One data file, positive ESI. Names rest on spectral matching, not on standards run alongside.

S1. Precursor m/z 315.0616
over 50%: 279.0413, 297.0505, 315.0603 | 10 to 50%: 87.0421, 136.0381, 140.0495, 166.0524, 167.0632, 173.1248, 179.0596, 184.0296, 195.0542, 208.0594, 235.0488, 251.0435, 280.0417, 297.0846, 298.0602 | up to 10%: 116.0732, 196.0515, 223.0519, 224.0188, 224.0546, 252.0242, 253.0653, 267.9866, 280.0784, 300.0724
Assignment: C15H11N2O6+; most likely C15H10N2O6 as [M+H]+. No structure assigned. RT 1.0 min.
Peaks: 315.0603 = C15H11N2O6+ (precursor); 298.0602 = C15H10N2O5+•; 297.0505 = C15H9N2O5+ (H2O lost); 224.0188 = C9H6NO6+ (C6H5N lost); 195.0542 = C12H7N2O+; 179.0596 = C12H7N2+; 166.0524 = C11H6N2+•; 140.0495 = C10H6N+

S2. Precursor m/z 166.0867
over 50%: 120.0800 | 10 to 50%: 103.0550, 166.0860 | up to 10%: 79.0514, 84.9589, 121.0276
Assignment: Level 2: Phenylalanine | C9H11NO2 | [M+H]+ | NC(Cc1ccccc1)C(=O)O. RT 0.6 min.
Peaks: 166.0860 = C9H12NO2+ (precursor); 120.0800 = C8H10N+ (CH2O2 lost); 103.0550 = C8H7+ (CH5NO2 lost)

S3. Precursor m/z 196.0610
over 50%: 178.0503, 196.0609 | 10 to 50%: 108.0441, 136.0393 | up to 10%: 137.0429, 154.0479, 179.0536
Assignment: The ion is C9H10NO4+. RT 0.9 min.
Peaks: 196.0609 = C9H10NO4+ (precursor); 178.0503 = C9H8NO3+ (H2O lost); 136.0393 = C7H6NO2+ (C2H4O2 lost); 108.0441 = C6H6NO+ (C3H4O3 lost)

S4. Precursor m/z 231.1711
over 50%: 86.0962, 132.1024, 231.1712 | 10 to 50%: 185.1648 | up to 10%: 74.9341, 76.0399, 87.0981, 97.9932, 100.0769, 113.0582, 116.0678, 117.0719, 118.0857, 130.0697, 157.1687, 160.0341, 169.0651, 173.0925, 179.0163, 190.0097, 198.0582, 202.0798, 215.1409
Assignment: C11H23N2O3+; most likely C11H22N2O3 as [M+H]+. No structure assigned. Class: Carboxylic acids and derivatives. RT 0.6 min.
Peaks: 231.1712 = C11H23N2O3+ (precursor); 185.1648 = C10H21N2O+ (CH2O2 lost); 173.0925 = C7H13N2O3+ (C4H10 lost); 132.1024 = C6H14NO2+ (C5H9NO lost); 86.0962 = C5H12N+
Ranked candidates for C11H22N2O3 [M+H]+: 7% Valylleucine, CC(C)CC(NC(=O)C(N)C(C)C)C(=O)O; 7% ValylIsoleucine, CCC(C)C(NC(=O)C(N)C(C)C)C(=O)O; 5% Leucylvaline, CC(C)CC(N)C(=O)NC(C(=O)O)C(C)C; 3% CCCCNCC(=O)NC(C(=O)O)C(C)C; 3% 2-(5-aminopentanoylamino)-4-methylpentanoic acid, CC(C)CC(NC(=O)CCCCN)C(=O)O; 75% something else

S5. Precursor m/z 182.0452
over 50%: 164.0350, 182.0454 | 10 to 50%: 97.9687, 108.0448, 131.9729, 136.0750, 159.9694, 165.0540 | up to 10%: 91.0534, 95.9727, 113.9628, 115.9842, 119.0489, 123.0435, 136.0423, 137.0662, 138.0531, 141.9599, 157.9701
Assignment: C8H8NO4+; most likely C8H7NO4 as [M+H]+. No structure assigned. RT 0.7 min.
Peaks: 182.0454 = C8H8NO4+ (precursor); 164.0350 = C8H6NO3+ (H2O lost); 123.0435 = C7H7O2+ (CHNO2 lost); 108.0448 = C6H6NO+ (C2H2O3 lost); 91.0534 = C7H7+ (CHNO4 lost)

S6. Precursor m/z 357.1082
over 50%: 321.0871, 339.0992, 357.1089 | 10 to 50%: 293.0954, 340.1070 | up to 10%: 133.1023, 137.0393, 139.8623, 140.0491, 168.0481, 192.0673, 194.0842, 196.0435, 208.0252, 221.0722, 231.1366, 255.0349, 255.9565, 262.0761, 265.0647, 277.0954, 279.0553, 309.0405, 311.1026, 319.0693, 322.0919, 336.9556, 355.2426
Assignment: C18H17N2O6+; most likely C18H16N2O6 as [M+H]+. No structure assigned. RT 1.3 min.
Peaks: 357.1089 = C18H17N2O6+ (precursor); 340.1070 = C18H16N2O5+•; 339.0992 = C18H15N2O5+ (H2O lost); 321.0871 = C18H13N2O4+ (2 H2O lost); 311.1026 = C17H15N2O4+ (CH2O2 lost); 277.0954 = C17H13N2O2+ (CH4O4 lost); 208.0252 = C9H6NO5+; 140.0491 = C10H6N+
Ranked candidates for C18H16N2O6 [M+H]+: 6% minocromil, CCCc1c2nc(C(=O)O)cc(NC)c2cc2c(=O)cc(C(=O)O)oc12; 3% CC1(C)C=Cc2cc(-c3c(C(=O)O)c(N)[nH]c(=O)c3C(=O)O)ccc2O1; 3% CCCCc1cc2c(=O)cc(C(=O)O)[nH]c2c2c(=O)cc(C(=O)O)[nH]c12; 88% something else

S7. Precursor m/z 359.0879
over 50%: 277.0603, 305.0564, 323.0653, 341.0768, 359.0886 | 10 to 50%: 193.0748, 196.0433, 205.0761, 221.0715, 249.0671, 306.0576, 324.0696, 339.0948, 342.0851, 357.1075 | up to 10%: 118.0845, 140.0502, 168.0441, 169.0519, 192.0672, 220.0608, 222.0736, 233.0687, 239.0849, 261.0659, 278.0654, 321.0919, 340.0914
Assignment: C17H15N2O7+; most likely C17H14N2O7 as [M+H]+. No structure assigned. RT 0.7 min.
Peaks: 359.0886 = C17H15N2O7+ (precursor); 342.0851 = C17H14N2O6+•; 341.0768 = C17H13N2O6+ (H2O lost); 323.0653 = C17H11N2O5+ (2 H2O lost); 305.0564 = C17H9N2O4+ (3 H2O lost); 277.0603 = C16H9N2O3+ (CH6O4 lost); 261.0659 = C16H9N2O2+ (CH6O5 lost); 249.0671 = C15H9N2O2+; 221.0715 = C14H9N2O+; 220.0608 = C11H10NO4+; 205.0761 = C14H9N2+; 193.0748 = C13H9N2+; 168.0441 = C11H6NO+; 140.0502 = C10H6N+

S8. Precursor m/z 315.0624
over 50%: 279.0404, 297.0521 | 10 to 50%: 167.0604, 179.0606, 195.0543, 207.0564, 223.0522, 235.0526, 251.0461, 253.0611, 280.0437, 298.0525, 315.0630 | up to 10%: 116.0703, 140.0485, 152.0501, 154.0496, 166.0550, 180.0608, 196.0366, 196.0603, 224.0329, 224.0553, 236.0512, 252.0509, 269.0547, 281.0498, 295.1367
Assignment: C15H11N2O6+; most likely C15H10N2O6 as [M+H]+. No structure assigned. RT 0.6 min.
Peaks: 315.0630 = C15H11N2O6+ (precursor); 297.0521 = C15H9N2O5+ (H2O lost); 269.0547 = C14H9N2O4+ (CH2O2 lost); 253.0611 = C14H9N2O3+ (CH2O3 lost); 207.0564 = C13H7N2O+; 195.0543 = C12H7N2O+; 179.0606 = C12H7N2+; 167.0604 = C11H7N2+; 140.0485 = C10H6N+

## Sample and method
Organism: Homo sapiens
Instrument: maXis
Preparation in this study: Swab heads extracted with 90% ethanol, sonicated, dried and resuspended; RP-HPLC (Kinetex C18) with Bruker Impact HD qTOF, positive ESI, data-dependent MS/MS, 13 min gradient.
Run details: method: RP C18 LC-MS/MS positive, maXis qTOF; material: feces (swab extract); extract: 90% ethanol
Title: AMG 500 antibiotics 09222016
Keywords: Fecal, American Gut, antibiotic
Repository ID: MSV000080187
